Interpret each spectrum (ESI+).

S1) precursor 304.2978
• 80.0493 : 0.20 "C5H6N+"
• 116.0523 : 0.04
• 172.1148 : 0.05
• 304.2979 : 1.00 "C21H38N+ precursor"
Assignment: Ion formula C21H38N+; adduct and structure open. Class: Pyridines and derivatives. Confidence 1.00. Eluted at 658 s.

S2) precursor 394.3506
• 81.0695 : 0.03
• 85.1009 : 0.23 "C6H13+"
• 89.0593 : 1.00
• 95.0851 : 0.03
• 105.0694 : 0.02
• 107.0697 : 0.08 "C4H11O3+"
• 109.1010 : 0.02
• 110.0959 : 0.03
• 133.0853 : 0.53
• 149.0226 : 0.04
• 151.0958 : 0.11 "C6H15O4+"
• 174.1268 : 0.04
• 177.1115 : 0.10
• 195.1218 : 0.97 "C8H19O5+"
• 263.2348 : 0.02
• 280.2629 : 0.02
• 377.3250 : 0.37 "C21H45O5+ (NH3 lost)"
• 394.3465 : 0.21 "C21H48NO5+ precursor"
Assignment: Ion C21H48NO5+, likely [M+NH4]+ of C21H44O5; structure open. Class: Organooxygen compounds. Confidence 0.95. Eluted at 659 s.
Possible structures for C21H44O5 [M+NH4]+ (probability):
2-[2-[2-(2-tridecoxyethoxy)ethoxy]ethoxy]ethanol, CCCCCCCCCCCCCOCCOCCOCCOCCO 0.13
2-[2-[2-(2-tridecan-7-yloxyethoxy)ethoxy]ethoxy]ethanol, CCCCCCC(CCCCCC)OCCOCCOCCOCCO 0.06
CCCCCCCCCCCC(C)OCCOCCOCCOCCO (in silico) 0.04
other 0.77

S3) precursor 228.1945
• 81.0696 : 0.41 "C6H9+"
• 83.0852 : 0.37 "C6H11+"
• 93.0696 : 0.11 "C7H9+"
• 95.0851 : 1.00 "C7H11+"
• 97.0645 : 0.09 "C6H9O+"
• 97.1009 : 0.29 "C7H13+"
• 109.1007 : 0.64 "C8H13+"
• 111.0799 : 0.13 "C7H11O+"
• 116.9510 : 0.14
• 119.0851 : 0.18 "C9H11+"
• 123.1161 : 0.09 "C9H15+"
• 133.1006 : 0.22 "C10H13+ (C3H13NO2 lost)"
• 135.1158 : 0.08 "C10H15+ (C3H11NO2 lost)"
• 137.0957 : 0.11
• 147.1160 : 0.14 "C11H15+ (C2H11NO2 lost)"
• 149.1321 : 0.09 "C11H17+ (C2H9NO2 lost)"
• 151.1478 : 0.11 "C11H19+ (C2H7NO2 lost)"
• 163.9644 : 0.21
• 175.1474 : 0.91 "C13H19+ (2 H2O + NH3 lost)"
• 193.1577 : 0.29 "C13H21O+ (H2O + NH3 lost)"
• 211.1680 : 0.10 "C13H23O2+ (NH3 lost)"
• 228.1951 : 0.14 "C13H26NO2+ precursor"
Assignment: Ion formula C13H26NO2+; adduct and structure open. Class: Fatty Acyls. Confidence 1.00. Eluted at 661 s.

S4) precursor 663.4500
• 327.0761 : 0.27
• 383.1389 : 0.42 "C22H24O4P+"
• 439.2010 : 0.57 "C26H32O4P+"
• 495.2634 : 1.00 "C30H40O4P+"
• 551.3259 : 0.60 "C34H48O4P+"
• 607.3877 : 0.36 "C38H56O4P+ (C4H8 lost)"
• 663.4510 : 0.06 "C42H64O4P+ precursor"
Assignment: Level 2: Tris(2,4-di-tert-butylphenyl)phosphate | C42H63O4P | [M+H]+ | CC(C)(C)c1ccc(OP(=O)(Oc2ccc(C(C)(C)C)cc2C(C)(C)C)Oc2ccc(C(C)(C)C)cc2C(C)(C)C)c(C(C)(C)C)c1. (Organic acids and derivatives / Organic phosphoric acids and derivatives). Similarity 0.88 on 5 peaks. Eluted at 664 s.

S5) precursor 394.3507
• 85.1009 : 0.14 "C6H13+"
• 89.0594 : 1.00
• 107.0697 : 0.06 "C4H11O3+"
• 133.0852 : 0.44
• 151.0959 : 0.08 "C6H15O4+"
• 177.1113 : 0.10
• 195.1217 : 0.49 "C8H19O5+"
• 271.2619 : 0.02
• 377.3244 : 0.36 "C21H45O5+ (NH3 lost)"
Assignment: Ion C21H48NO5+, likely [M+NH4]+ of C21H44O5; structure open. Class: Organooxygen compounds. Confidence 0.95. Eluted at 667 s.
Possible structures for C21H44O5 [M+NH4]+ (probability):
2-[2-[2-(2-tridecoxyethoxy)ethoxy]ethoxy]ethanol, CCCCCCCCCCCCCOCCOCCOCCOCCO 0.13
2-[2-[2-(2-tridecan-7-yloxyethoxy)ethoxy]ethoxy]ethanol, CCCCCCC(CCCCCC)OCCOCCOCCOCCO 0.06
CCCCCCCCCCCC(C)OCCOCCOCCOCCO (in silico) 0.04
other 0.77

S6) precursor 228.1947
• 81.0696 : 0.38 "C6H9+"
• 83.0852 : 0.33 "C6H11+"
• 93.0694 : 0.10 "C7H9+"
• 95.0851 : 1.00 "C7H11+"
• 97.0644 : 0.07 "C6H9O+"
• 97.1007 : 0.26 "C7H13+"
• 105.0694 : 0.08 "C8H9+"
• 109.1006 : 0.63 "C8H13+"
• 111.0799 : 0.11 "C7H11O+"
• 116.9509 : 0.11
• 119.0849 : 0.19 "C9H11+"
• 123.1162 : 0.11 "C9H15+"
• 133.1003 : 0.22 "C10H13+ (C3H13NO2 lost)"
• 134.9618 : 0.07
• 137.0952 : 0.07
• 147.1159 : 0.12 "C11H15+ (C2H11NO2 lost)"
• 151.1473 : 0.13 "C11H19+ (C2H7NO2 lost)"
• 163.9639 : 0.20
• 175.1474 : 0.73 "C13H19+ (2 H2O + NH3 lost)"
• 193.1577 : 0.35 "C13H21O+ (H2O + NH3 lost)"
• 211.1685 : 0.07 "C13H23O2+ (NH3 lost)"
• 228.1958 : 0.15 "C13H26NO2+ precursor"
Assignment: Ion formula C13H26NO2+; adduct and structure open. Class: Fatty Acyls. Confidence 1.00. Eluted at 669 s.

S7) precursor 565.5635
• 281.2936 : 0.29 "C18H37N2+"
• 282.2776 : 1.00 "C18H36NO+"
• 299.3040 : 0.22 "C18H39N2O+"
• 309.3244 : 0.30 "C20H41N2+"
• 310.3085 : 0.94 "C20H40NO+"
• 327.3352 : 0.18 "C20H43N2O+"
• 565.5640 : 0.11 "C36H73N2O2+ precursor"
Assignment: Ion formula C36H73N2O2+; adduct and structure open. Class: Fatty Acyls. Confidence 1.00. Eluted at 670 s.

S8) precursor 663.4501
• 238.7315 : 0.03
• 270.3402 : 0.02
• 282.8949 : 0.02
• 327.0770 : 0.26
• 383.1388 : 0.50 "C22H24O4P+"
• 439.2010 : 0.53 "C26H32O4P+"
• 495.2636 : 1.00 "C30H40O4P+"
• 551.3270 : 0.54 "C34H48O4P+"
• 607.3903 : 0.26 "C38H56O4P+ (C4H8 lost)"
• 663.4521 : 0.04 "C42H64O4P+ precursor"
Assignment: Neutral formula C42H63O4P ([M+H]+); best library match Tris(2,4-di-tert-butylphenyl)phosphate, SMILES CC(C)(C)c1ccc(OP(=O)(Oc2ccc(C(C)(C)C)cc2C(C)(C)C)Oc2ccc(C(C)(C)C)cc2C(C)(C)C)c(C(C)(C)C)c1. Regioisomers cannot be ruled out by MS2. Belongs to Organic phosphoric acids and derivatives. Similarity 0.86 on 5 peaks. Eluted at 671 s.

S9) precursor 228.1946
• 81.0696 : 0.42 "C6H9+"
• 83.0854 : 0.31 "C6H11+"
• 93.0696 : 0.07 "C7H9+"
• 95.0850 : 1.00 "C7H11+"
• 97.1007 : 0.35 "C7H13+"
• 105.0692 : 0.07 "C8H9+"
• 109.1006 : 0.66 "C8H13+"
• 116.9510 : 0.22
• 117.9589 : 0.16
• 118.9666 : 0.16
• 119.0850 : 0.21 "C9H11+"
• 123.0796 : 0.07 "C8H11O+"
• 133.1004 : 0.15 "C10H13+ (C3H13NO2 lost)"
• 134.9615 : 0.12
• 137.0954 : 0.07
• 147.1163 : 0.12 "C11H15+ (C2H11NO2 lost)"
• 149.1319 : 0.07 "C11H17+ (C2H9NO2 lost)"
• 163.9643 : 0.41
• 175.1473 : 0.82 "C13H19+ (2 H2O + NH3 lost)"
• 193.1575 : 0.38 "C13H21O+ (H2O + NH3 lost)"
• 211.1682 : 0.13 "C13H23O2+ (NH3 lost)"
• 228.1950 : 0.14 "C13H26NO2+ precursor"
Assignment: Ion formula C13H26NO2+; adduct and structure open. Class: Fatty Acyls. Confidence 1.00. Eluted at 675 s.

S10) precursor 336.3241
• 79.0541 : 0.09 "C6H7+"
• 81.0696 : 0.77 "C6H9+"
• 83.0854 : 0.50 "C6H11+"
• 95.0851 : 1.00 "C7H11+"
• 97.0643 : 0.09 "C6H9O+"
• 97.1009 : 0.54 "C7H13+"
• 100.0753 : 0.10 "C5H10NO+"
• 105.0695 : 0.12 "C8H9+"
• 107.0852 : 0.14 "C8H11+"
• 109.1006 : 0.75 "C8H13+"
• 111.1164 : 0.24 "C8H15+"
• 119.0851 : 0.10 "C9H11+"
• 121.1007 : 0.38 "C9H13+"
• 123.1164 : 0.35 "C9H15+"
• 133.1005 : 0.13 "C10H13+"
• 135.1161 : 0.11 "C10H15+"
• 137.1321 : 0.11 "C10H17+"
• 147.1160 : 0.11 "C11H15+"
• 175.1477 : 0.11 "C13H19+"
• 301.2871 : 0.48 "C22H37+ (H2O + NH3 lost)"
• 319.2978 : 0.89 "C22H39O+ (NH3 lost)"
• 336.3254 : 0.47 "C22H42NO+ precursor"
Assignment: Ion formula C22H42NO+; adduct and structure open. Confidence 0.99. Eluted at 677 s.

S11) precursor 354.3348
• 81.0696 : 0.37 "C6H9+"
• 83.0852 : 0.50 "C6H11+"
• 85.1009 : 0.08 "C6H13+"
• 93.0693 : 0.08 "C7H9+"
• 95.0852 : 0.55 "C7H11+"
• 97.1007 : 0.73 "C7H13+"
• 103.0749 : 1.00 "C5H11O2+"
• 107.0854 : 0.08 "C8H11+"
• 109.1006 : 0.36 "C8H13+"
• 111.1161 : 0.34 "C8H15+"
• 121.1006 : 0.20 "C9H13+"
• 123.1163 : 0.26 "C9H15+"
• 125.1315 : 0.07 "C9H17+"
• 133.1003 : 0.10 "C10H13+"
• 135.1152 : 0.14
• 147.1165 : 0.10 "C11H15+"
• 149.1320 : 0.08 "C11H17+"
• 151.1107 : 0.07 "C10H15O+"
• 175.1473 : 0.08 "C13H19+"
• 301.2862 : 0.19
• 319.2960 : 0.34
• 354.3327 : 0.21 "C22H44NO2+ precursor"
Assignment: Ion formula C22H44NO2+; adduct and structure open. Confidence 0.99. Eluted at 679 s.

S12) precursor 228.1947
• 81.0696 : 0.37 "C6H9+"
• 83.0851 : 0.42 "C6H11+"
• 93.0695 : 0.07 "C7H9+"
• 95.0851 : 1.00 "C7H11+"
• 97.1007 : 0.24 "C7H13+"
• 107.0848 : 0.06 "C8H11+"
• 109.1006 : 0.71 "C8H13+"
• 116.9512 : 0.18
• 117.9587 : 0.12
• 118.9668 : 0.14
• 119.0848 : 0.17 "C9H11+"
• 133.1005 : 0.25 "C10H13+ (C3H13NO2 lost)"
• 134.9613 : 0.16
• 137.0955 : 0.06
• 147.1160 : 0.11 "C11H15+ (C2H11NO2 lost)"
• 151.1475 : 0.15 "C11H19+ (C2H7NO2 lost)"
• 163.9642 : 0.40
• 175.1475 : 0.95 "C13H19+ (2 H2O + NH3 lost)"
• 186.9799 : 0.06
• 193.1577 : 0.35 "C13H21O+ (H2O + NH3 lost)"
• 211.1685 : 0.13 "C13H23O2+ (NH3 lost)"
• 228.1949 : 0.12 "C13H26NO2+ precursor"
Assignment: Ion formula C13H26NO2+; adduct and structure open. Class: Fatty Acyls. Confidence 1.00. Eluted at 685 s.

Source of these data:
Source given for the study: environmental samples
Mass spectrometer: Q Exactive
Extract: solid phase extraction (PPL), methanol
Material: soil dissolved organic matter
Setting: Amazon rain-forest soil
Method: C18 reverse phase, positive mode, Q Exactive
Project: Soil DOM
